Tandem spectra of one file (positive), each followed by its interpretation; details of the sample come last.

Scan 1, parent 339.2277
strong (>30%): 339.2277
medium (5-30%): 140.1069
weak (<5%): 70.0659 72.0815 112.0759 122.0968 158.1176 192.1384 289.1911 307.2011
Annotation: Composition C18H31N2O4+; not identified further. CE 27.5.
Peak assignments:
339.2277 precursor
307.2011 C17H27N2O3+ (CH4O lost)
289.1911 C17H25N2O2+ (CH6O2 lost)
192.1384 C12H18NO+
158.1176 C8H16NO2+
140.1069 C8H14NO+
122.0968 C8H12N+
112.0759 C6H10NO+
72.0815 C4H10N+
70.0659 C4H8N+

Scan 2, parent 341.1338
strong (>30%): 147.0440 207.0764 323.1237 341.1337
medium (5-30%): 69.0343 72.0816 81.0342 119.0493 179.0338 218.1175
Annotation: C15H21N2O7+; most likely C15H20N2O7 as [M+H]+. No structure assigned. CE 27.5.
Peak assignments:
341.1337 precursor
323.1237 C15H19N2O6+ (H2O lost)
218.1175 C13H16NO2+
207.0764 C10H11N2O3+
179.0338 C9H7O4+
147.0440 C9H7O2+
119.0493 C8H7O+
81.0342 C5H5O+
72.0816 C4H10N+
69.0343 C4H5O+

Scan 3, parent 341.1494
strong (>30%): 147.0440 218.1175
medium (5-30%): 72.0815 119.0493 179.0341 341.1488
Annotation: C19H21N2O4+; most likely C19H20N2O4 as [M+H]+. No structure assigned. CE 27.5.
Ranked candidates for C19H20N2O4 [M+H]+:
O=C(C=Cc1ccc(O)cc1)NCCCCOC(=O)c1cccnc1 (in silico) 0.20
not listed 0.80
Peak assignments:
341.1488 precursor
218.1175 C13H16NO2+
179.0341 C9H7O4+
147.0440 C9H7O2+
119.0493 C8H7O+
72.0815 C4H10N+

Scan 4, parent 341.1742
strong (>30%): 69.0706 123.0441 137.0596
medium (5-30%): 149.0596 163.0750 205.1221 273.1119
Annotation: C21H25O4+; most likely C21H24O4 as [M+H]+. No structure assigned. CE 27.5.
Peak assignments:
273.1119 C16H17O4+ (C5H8 lost)
205.1221 C13H17O2+
163.0750 C10H11O2+
149.0596 C9H9O2+
137.0596 C8H9O2+
123.0441 C7H7O2+
69.0706 C5H9+

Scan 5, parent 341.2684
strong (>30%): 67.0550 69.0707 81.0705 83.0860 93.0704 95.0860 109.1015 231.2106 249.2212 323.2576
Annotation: Composition C20H37O4+; not identified further. CE 27.5.
Peak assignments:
323.2576 C20H35O3+ (H2O lost)
249.2212 C17H29O+ (C3H8O3 lost)
231.2106 C17H27+
109.1015 C8H13+
95.0860 C7H11+
93.0704 C7H9+
83.0860 C6H11+
81.0705 C6H9+
69.0707 C5H9+
67.0550 C5H7+

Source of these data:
Organism listed for the study: Ormosia hosiei
Mass spectrometer: Q Exactive
Dataset: Reference metabolome of Ormosia hosiei, several tissues, redundant spectra removed
